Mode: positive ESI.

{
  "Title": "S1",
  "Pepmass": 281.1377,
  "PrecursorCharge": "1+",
  "peaks": [[81.0336, 46, "C5H5O+"], [83.0492, 100, "C5H7O+"], [85.0285, 110, "C4H5O2+"], [91.0390, 55, "C3H7O3+"], [107.0855, 512, "C8H11+"], [108.0888, 54], [111.0440, 89, "C6H7O2+"], [119.0855, 79, "C9H11+"], [129.0545, 93, "C6H9O3+"], [135.0803, 1000, "C9H11O+"], [136.0837, 126], [147.0651, 78, "C6H11O4+"]]
}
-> Ion formula C15H21O5+; adduct and structure open. Estimated probability 0.99. Retention 317 s.
Structure candidates for C15H22O6 [M+H-H2O]+, most likely first: Cc1ccc(C2OC(CO)C(O)C(C(O)CO)O2)cc1C 0.09; Cc1ccc(C2OCC(O)C(C(O)C(O)CO)O2)c(C)c1 0.05; something else 0.86

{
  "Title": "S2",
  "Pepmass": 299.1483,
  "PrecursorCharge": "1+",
  "peaks": [[81.0336, 31], [83.0492, 257, "C5H7O+"], [85.0284, 207, "C4H5O2+"], [87.0441, 75, "C4H7O2+"], [99.0440, 63, "C5H7O2+"], [103.0389, 86, "C4H7O3+"], [107.0854, 522, "C8H11+"], [108.0887, 47], [111.0440, 271, "C6H7O2+"], [119.0854, 57, "C9H11+"], [129.0545, 450, "C6H9O3+"], [130.0579, 33], [135.0803, 1000, "C9H11O+"], [136.0837, 117], [147.0650, 221, "C6H11O4+"], [165.0757, 125, "C6H13O5+"]]
}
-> Ion C15H23O6+, likely [M+H]+ of C15H22O6; structure open. Estimated probability 0.98. Retention 317 s.
Structure candidates for C15H22O6 [M+H]+, most likely first: Cc1ccc(C2OCC(O)C(C(O)C(O)CO)O2)cc1C 0.09; Cc1ccc(C2OC(CO)C(O)C(C(O)CO)O2)cc1C 0.08; Cc1ccc(C2OCC(O)C(C(O)C(O)CO)O2)c(C)c1 0.06; something else 0.77

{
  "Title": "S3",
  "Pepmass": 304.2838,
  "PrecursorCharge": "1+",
  "peaks": [[86.0601, 13], [88.0757, 70, "C4H10NO+"], [118.0862, 38, "C5H12NO2+"], [122.0811, 78, "C4H12NO3+"], [256.2632, 347, "C16H34NO+"], [257.2666, 74], [268.2631, 17, "C17H34NO+"], [286.2734, 36, "C17H36NO2+"], [304.2839, 1000, "C17H38NO3+ (precursor)"]]
}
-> Ion formula C17H38NO3+; adduct and structure open. Estimated probability 1.00. Retention 318 s.

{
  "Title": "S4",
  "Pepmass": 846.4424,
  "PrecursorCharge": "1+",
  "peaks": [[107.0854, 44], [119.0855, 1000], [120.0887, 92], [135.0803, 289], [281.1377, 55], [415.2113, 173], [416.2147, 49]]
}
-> Not annotated. Retention 320 s.

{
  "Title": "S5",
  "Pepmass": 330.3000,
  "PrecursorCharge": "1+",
  "peaks": [[79.0545, 35], [81.0700, 101, "C6H9+"], [82.0653, 46, "C5H8N+"], [83.0856, 61, "C6H11+"], [85.1013, 39], [93.0699, 36], [95.0855, 115, "C7H11+"], [97.1012, 51, "C7H13+"], [109.1012, 58, "C8H13+"], [123.1166, 35], [264.2682, 198, "C18H34N+"], [265.2720, 53], [274.2525, 81], [276.2680, 79, "C19H34N+"], [292.2629, 130], [294.2785, 1000, "C19H36NO+"], [295.2818, 269], [312.2892, 69, "C19H38NO2+"]]
}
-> Ion formula C19H40NO3+; adduct and structure open. Estimated probability 0.99. Retention 320 s.

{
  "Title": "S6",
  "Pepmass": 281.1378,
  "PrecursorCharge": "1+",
  "peaks": [[81.0336, 47, "C5H5O+"], [83.0493, 102, "C5H7O+"], [85.0285, 106, "C4H5O2+"], [91.0390, 61, "C3H7O3+"], [107.0855, 535, "C8H11+"], [108.0888, 46], [111.0440, 93, "C6H7O2+"], [119.0855, 76, "C9H11+"], [129.0546, 89, "C6H9O3+"], [133.0648, 333, "C9H9O+"], [134.0681, 38], [135.0803, 1000, "C9H11O+"], [136.0837, 124], [147.0651, 73, "C6H11O4+"]]
}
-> Ion formula C15H21O5+; adduct and structure open. Estimated probability 0.99. Retention 323 s.
Structure candidates for C15H22O6 [M+H-H2O]+, most likely first: Cc1ccc(C2OC(CO)C(O)C(C(O)CO)O2)cc1C 0.09; Cc1ccc(C2OCC(O)C(C(O)C(O)CO)O2)c(C)c1 0.05; something else 0.86

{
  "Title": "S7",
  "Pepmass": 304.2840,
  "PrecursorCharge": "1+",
  "peaks": [[85.1013, 11], [86.0600, 13], [88.0757, 72, "C4H10NO+"], [116.0706, 12], [118.0862, 33, "C5H12NO2+"], [122.0811, 80, "C4H12NO3+"], [256.2632, 341, "C16H34NO+"], [257.2665, 74], [268.2629, 42, "C17H34NO+"], [286.2736, 58, "C17H36NO2+"], [287.2765, 15], [304.2838, 1000, "C17H38NO3+ (precursor)"]]
}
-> Ion formula C17H38NO3+; adduct and structure open. Estimated probability 1.00. Retention 324 s.

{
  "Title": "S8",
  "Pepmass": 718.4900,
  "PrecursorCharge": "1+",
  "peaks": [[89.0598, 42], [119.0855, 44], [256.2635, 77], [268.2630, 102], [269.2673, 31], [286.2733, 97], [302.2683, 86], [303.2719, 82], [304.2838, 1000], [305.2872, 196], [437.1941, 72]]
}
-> Unknown. Retention 324 s.

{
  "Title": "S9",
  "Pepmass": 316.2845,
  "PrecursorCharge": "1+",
  "peaks": [[81.0700, 184, "C6H9+"], [83.0857, 133, "C6H11+"], [88.0757, 416, "C4H10NO+"], [95.0855, 303, "C7H11+"], [97.1021, 143, "C7H13+"], [109.1010, 130, "C8H13+"], [254.0646, 185], [254.2480, 252, "C16H32NO+"], [256.2632, 1000, "C16H34NO+"], [257.2669, 165], [263.0739, 127], [272.2581, 219, "C16H34NO2+"], [280.2629, 704, "C18H34NO+"], [281.2676, 165], [282.2782, 363], [298.2735, 250, "C18H36NO2+"], [300.2889, 374], [316.2841, 998, "C18H38NO3+ (precursor)"]]
}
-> Ion formula C18H38NO3+; adduct and structure open. Estimated probability 0.92. Retention 325 s.

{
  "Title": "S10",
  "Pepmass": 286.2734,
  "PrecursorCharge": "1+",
  "peaks": [[79.0544, 30], [81.0700, 57, "C6H9+"], [83.0856, 49, "C6H11+"], [93.0699, 38], [95.0855, 65, "C7H11+"], [97.1012, 31], [238.2528, 159, "C16H32N+"], [239.2562, 36], [250.2527, 107, "C17H32N+"], [268.2631, 1000, "C17H34NO+"], [269.2664, 245]]
}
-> Ion formula C17H36NO2+; adduct and structure open. Estimated probability 1.00. Retention 327 s.

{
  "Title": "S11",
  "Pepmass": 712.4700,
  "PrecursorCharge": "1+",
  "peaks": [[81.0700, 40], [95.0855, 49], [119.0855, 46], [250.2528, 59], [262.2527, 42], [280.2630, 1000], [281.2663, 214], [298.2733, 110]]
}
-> No annotation. Retention 328 s.

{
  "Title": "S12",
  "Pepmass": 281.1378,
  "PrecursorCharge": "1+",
  "peaks": [[81.0336, 50, "C5H5O+"], [83.0492, 98, "C5H7O+"], [85.0284, 102, "C4H5O2+"], [91.0389, 56, "C3H7O3+"], [99.0440, 30], [107.0855, 515, "C8H11+"], [108.0888, 51], [111.0440, 91, "C6H7O2+"], [119.0854, 69, "C9H11+"], [129.0545, 91, "C6H9O3+"], [133.0647, 182, "C9H9O+"], [135.0803, 1000, "C9H11O+"], [136.0837, 118], [147.0650, 83, "C6H11O4+"]]
}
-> Ion formula C15H21O5+; adduct and structure open. Estimated probability 0.99. Retention 328 s.
Structure candidates for C15H22O6 [M+H-H2O]+, most likely first: Cc1ccc(C2OC(CO)C(O)C(C(O)CO)O2)cc1C 0.09; Cc1ccc(C2OCC(O)C(C(O)C(O)CO)O2)c(C)c1 0.05; something else 0.86

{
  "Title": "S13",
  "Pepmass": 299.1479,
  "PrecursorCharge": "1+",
  "peaks": [[83.0492, 265, "C5H7O+"], [85.0285, 216, "C4H5O2+"], [87.0441, 81, "C4H7O2+"], [95.0855, 52, "C7H11+"], [99.0440, 62, "C5H7O2+"], [103.0389, 86, "C4H7O3+"], [107.0855, 532, "C8H11+"], [108.0888, 49], [111.0440, 267, "C6H7O2+"], [119.0854, 65, "C9H11+"], [129.0545, 458, "C6H9O3+"], [130.0579, 39], [135.0803, 1000, "C9H11O+"], [136.0837, 122], [147.0651, 225, "C6H11O4+"], [165.0757, 138, "C6H13O5+"], [280.2628, 102], [281.2663, 37]]
}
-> Ion C15H23O6+, likely [M+H]+ of C15H22O6; structure open. Estimated probability 0.97. Retention 329 s.
Structure candidates for C15H22O6 [M+H]+, most likely first: Cc1ccc(C2OCC(O)C(C(O)C(O)CO)O2)cc1C 0.09; Cc1ccc(C2OC(CO)C(O)C(C(O)CO)O2)cc1C 0.08; Cc1ccc(C2OCC(O)C(C(O)C(O)CO)O2)c(C)c1 0.06; something else 0.77

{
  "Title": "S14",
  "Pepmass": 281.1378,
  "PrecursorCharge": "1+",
  "peaks": [[83.0492, 59, "C5H7O+"], [85.0285, 53, "C4H5O2+"], [91.0389, 32], [107.0855, 262, "C8H11+"], [111.0440, 48, "C6H7O2+"], [119.0854, 44, "C9H11+"], [129.0545, 55, "C6H9O3+"], [133.0647, 1000, "C9H9O+"], [134.0680, 116], [135.0803, 552, "C9H11O+"], [136.0837, 59], [147.0650, 40]]
}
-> Ion formula C15H21O5+; adduct and structure open. Estimated probability 0.99. Retention 334 s.

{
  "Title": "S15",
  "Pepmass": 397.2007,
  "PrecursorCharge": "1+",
  "peaks": [[119.0855, 1000, "C9H11+"], [120.0888, 102], [133.0647, 248, "C9H9O+"], [135.0803, 34]]
}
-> Ion formula C24H29O5+; adduct and structure open. Estimated probability 0.96. Retention 334 s.
Structure candidates for C24H30O6 [M+H-H2O]+, most likely first: Dimethyldibenzylidene sorbitol, Cc1ccc(C2OC3COC(c4ccc(C)c(C)c4)OC3C(C(O)CO)O2)cc1C 0.21; Cc1ccc(C)c(C2OC3COC(c4cc(C)ccc4C)OC3C(C(O)CO)O2)c1 0.07; something else 0.72

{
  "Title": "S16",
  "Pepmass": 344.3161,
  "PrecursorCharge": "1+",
  "peaks": [[81.0700, 108, "C6H9+"], [82.0652, 43, "C5H8N+"], [83.0856, 66, "C6H11+"], [87.0441, 128, "C4H7O2+"], [95.0855, 118, "C7H11+"], [97.1012, 59, "C7H13+"], [109.1012, 62, "C8H13+"], [242.2481, 37], [271.2266, 48, "C16H31O3+"], [278.2836, 197, "C19H36N+"], [279.2875, 51], [288.2681, 77], [290.2836, 73, "C20H36N+"], [306.2782, 118], [308.2939, 1000, "C20H38NO+"], [309.2974, 292], [326.3048, 68, "C20H40NO2+"], [327.2523, 71]]
}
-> Ion formula C20H42NO3+; adduct and structure open. Estimated probability 1.00. Retention 336 s.

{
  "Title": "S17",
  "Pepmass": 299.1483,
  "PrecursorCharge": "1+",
  "peaks": [[81.0699, 79, "C6H9+"], [83.0492, 253, "C5H7O+"], [85.0284, 213, "C4H5O2+"], [87.0441, 81, "C4H7O2+"], [95.0854, 94, "C7H11+"], [99.0440, 67, "C5H7O2+"], [103.0389, 83, "C4H7O3+"], [107.0854, 581, "C8H11+"], [111.0440, 278, "C6H7O2+"], [117.0545, 139, "C5H9O3+"], [119.0854, 66, "C9H11+"], [129.0545, 445, "C6H9O3+"], [133.0647, 160, "C9H9O+"], [135.0803, 1000, "C9H11O+"], [136.0837, 121], [147.0650, 230, "C6H11O4+"], [165.0757, 130, "C6H13O5+"], [282.2785, 367]]
}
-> Ion C15H23O6+, likely [M+H]+ of C15H22O6; structure open. Estimated probability 0.94. Retention 336 s.
Structure candidates for C15H22O6 [M+H]+, most likely first: Cc1ccc(C2OCC(O)C(C(O)C(O)CO)O2)cc1C 0.08; Cc1ccc(C2OC(CO)C(O)C(C(O)CO)O2)cc1C 0.08; Cc1ccc(C2OCC(O)C(C(O)C(O)CO)O2)c(C)c1 0.06; something else 0.78

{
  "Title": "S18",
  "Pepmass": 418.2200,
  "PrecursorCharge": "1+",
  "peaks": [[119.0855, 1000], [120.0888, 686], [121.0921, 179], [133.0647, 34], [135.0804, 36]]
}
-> Unknown. Retention 337 s.

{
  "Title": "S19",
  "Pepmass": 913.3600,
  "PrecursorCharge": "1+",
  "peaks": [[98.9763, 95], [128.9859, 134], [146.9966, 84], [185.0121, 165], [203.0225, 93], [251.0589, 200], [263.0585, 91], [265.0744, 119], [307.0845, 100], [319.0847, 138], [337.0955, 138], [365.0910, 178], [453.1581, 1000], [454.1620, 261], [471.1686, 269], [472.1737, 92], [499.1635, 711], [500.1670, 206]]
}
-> No annotation. Retention 338 s.

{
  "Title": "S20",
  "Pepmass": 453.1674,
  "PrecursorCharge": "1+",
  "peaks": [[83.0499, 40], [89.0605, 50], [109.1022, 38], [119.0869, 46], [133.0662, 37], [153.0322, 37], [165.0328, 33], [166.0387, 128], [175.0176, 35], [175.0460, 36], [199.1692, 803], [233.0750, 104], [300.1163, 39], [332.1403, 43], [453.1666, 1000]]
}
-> Not annotated. Retention 339 s.

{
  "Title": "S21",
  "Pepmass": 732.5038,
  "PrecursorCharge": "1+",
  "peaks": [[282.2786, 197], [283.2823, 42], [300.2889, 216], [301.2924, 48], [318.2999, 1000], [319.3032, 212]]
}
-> Unassigned. Retention 339 s.

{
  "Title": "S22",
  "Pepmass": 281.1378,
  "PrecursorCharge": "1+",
  "peaks": [[81.0336, 51, "C5H5O+"], [83.0492, 103, "C5H7O+"], [85.0285, 107, "C4H5O2+"], [91.0389, 58, "C3H7O3+"], [99.0440, 30], [107.0855, 529, "C8H11+"], [108.0888, 49], [111.0440, 86, "C6H7O2+"], [119.0855, 78, "C9H11+"], [129.0545, 90, "C6H9O3+"], [133.0647, 292, "C9H9O+"], [134.0681, 39], [135.0803, 1000, "C9H11O+"], [136.0837, 125], [147.0651, 81, "C6H11O4+"]]
}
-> Ion formula C15H21O5+; adduct and structure open. Estimated probability 0.99. Retention 339 s.
Structure candidates for C15H22O6 [M+H-H2O]+, most likely first: Cc1ccc(C2OC(CO)C(O)C(C(O)CO)O2)cc1C 0.09; Cc1ccc(C2OCC(O)C(C(O)C(O)CO)O2)c(C)c1 0.05; something else 0.86

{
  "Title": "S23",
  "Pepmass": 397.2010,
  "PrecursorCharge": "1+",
  "peaks": [[119.0855, 1000, "C9H11+"], [120.0888, 109], [133.0647, 117, "C9H9O+"]]
}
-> Ion formula C24H29O5+; adduct and structure open. Estimated probability 0.96. Retention 340 s.
Structure candidates for C24H30O6 [M+H-H2O]+, most likely first: Dimethyldibenzylidene sorbitol, Cc1ccc(C2OC3COC(c4ccc(C)c(C)c4)OC3C(C(O)CO)O2)cc1C 0.21; Cc1ccc(C)c(C2OC3COC(c4cc(C)ccc4C)OC3C(C(O)CO)O2)c1 0.07; something else 0.72

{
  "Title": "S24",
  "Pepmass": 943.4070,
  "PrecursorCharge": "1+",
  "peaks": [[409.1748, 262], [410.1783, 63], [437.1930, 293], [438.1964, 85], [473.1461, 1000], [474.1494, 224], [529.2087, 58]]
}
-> No annotation. Retention 344 s.

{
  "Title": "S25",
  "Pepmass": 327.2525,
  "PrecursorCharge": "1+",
  "peaks": [[81.0700, 923, "C6H9+"], [83.0856, 273, "C6H11+"], [93.0699, 197, "C7H9+"], [95.0855, 1000, "C7H11+"], [97.1012, 267, "C7H13+"], [109.1011, 628, "C8H13+"], [117.0545, 876, "C5H9O3+"], [121.1011, 263], [123.1168, 336], [135.1167, 239], [137.1323, 191, "C10H17+"], [141.1270, 154, "C9H17O+"], [217.1953, 148, "C16H25+"], [250.2526, 148], [268.2638, 197], [308.2944, 262], [309.2983, 167], [327.2523, 717, "C19H35O4+ (precursor)"]]
}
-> Ion formula C19H35O4+; adduct and structure open. Estimated probability 0.99. Retention 347 s.

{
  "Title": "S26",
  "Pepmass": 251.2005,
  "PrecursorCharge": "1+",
  "peaks": [[81.0700, 398, "C6H9+"], [83.0856, 184, "C6H11+"], [93.0699, 271, "C7H9+"], [95.0855, 469, "C7H11+"], [98.9841, 184], [99.0804, 1000, "C6H11O+"], [107.0855, 215, "C8H11+"], [109.1012, 321, "C8H13+"], [113.0960, 253, "C7H13O+"], [119.0855, 201, "C9H11+"], [121.1011, 313], [123.1168, 188], [135.1167, 795], [137.0961, 231, "C9H13O+"], [153.1274, 193, "C10H17O+"], [164.0831, 286], [233.1898, 181, "C16H25O+"], [251.2003, 749, "C16H27O2+ (precursor)"]]
}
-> Ion formula C16H27O2+; adduct and structure open. Estimated probability 1.00. Retention 347 s.

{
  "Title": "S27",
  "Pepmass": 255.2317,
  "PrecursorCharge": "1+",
  "peaks": [[81.0700, 849, "C6H9+"], [83.0856, 1000, "C6H11+"], [85.1012, 445, "C6H13+"], [93.0699, 427, "C7H9+"], [95.0855, 810, "C7H11+"], [97.0648, 441, "C6H9O+"], [97.1012, 836, "C7H13+"], [107.0855, 618, "C8H11+"], [109.1011, 548, "C8H13+"], [111.0804, 322, "C7H11O+"], [121.1011, 683], [123.1167, 307], [135.1167, 738], [139.1117, 332, "C9H15O+"], [149.1324, 596], [163.1480, 411], [219.2107, 746, "C16H27+"], [237.2210, 373, "C16H29O+"]]
}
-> Ion formula C16H31O2+; adduct and structure open. Estimated probability 1.00. Retention 348 s.

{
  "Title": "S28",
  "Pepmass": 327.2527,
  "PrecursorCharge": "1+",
  "peaks": [[81.0699, 172, "C6H9+"], [83.0856, 69, "C6H11+"], [95.0855, 264, "C7H11+"], [97.1012, 62, "C7H13+"], [98.9841, 36], [107.0855, 43, "C8H11+"], [109.1012, 134, "C8H13+"], [111.1168, 39], [117.0545, 1000, "C5H9O3+"], [118.0579, 61], [121.1011, 52], [123.1168, 76], [135.1167, 40], [137.1324, 43, "C10H17+"], [153.0697, 40], [233.0360, 76], [251.0461, 53], [327.2518, 152, "C19H35O4+ (precursor)"]]
}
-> Ion formula C19H35O4+; adduct and structure open. Estimated probability 0.98. Retention 353 s.

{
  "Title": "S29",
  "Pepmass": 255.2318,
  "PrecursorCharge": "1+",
  "peaks": [[81.0700, 831, "C6H9+"], [83.0856, 1000, "C6H11+"], [85.1012, 373, "C6H13+"], [93.0699, 416, "C7H9+"], [95.0855, 942, "C7H11+"], [97.0648, 539, "C6H9O+"], [97.1011, 799, "C7H13+"], [107.0855, 525, "C8H11+"], [109.1012, 669, "C8H13+"], [111.0804, 301, "C7H11O+"], [121.1011, 650], [123.1168, 382], [135.1167, 738], [139.1116, 321, "C9H15O+"], [149.1325, 600], [163.1481, 447], [219.2108, 831, "C16H27+"], [237.2211, 418, "C16H29O+"]]
}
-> Ion formula C16H31O2+; adduct and structure open. Estimated probability 1.00. Retention 354 s.

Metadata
The study covers: Homo sapiens, Propionibacterium acnes
Mass spectrometer: Q Exactive
Preparation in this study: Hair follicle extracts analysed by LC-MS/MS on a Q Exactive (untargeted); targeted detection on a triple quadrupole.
Data set: hair follicles propimycin detection
MassIVE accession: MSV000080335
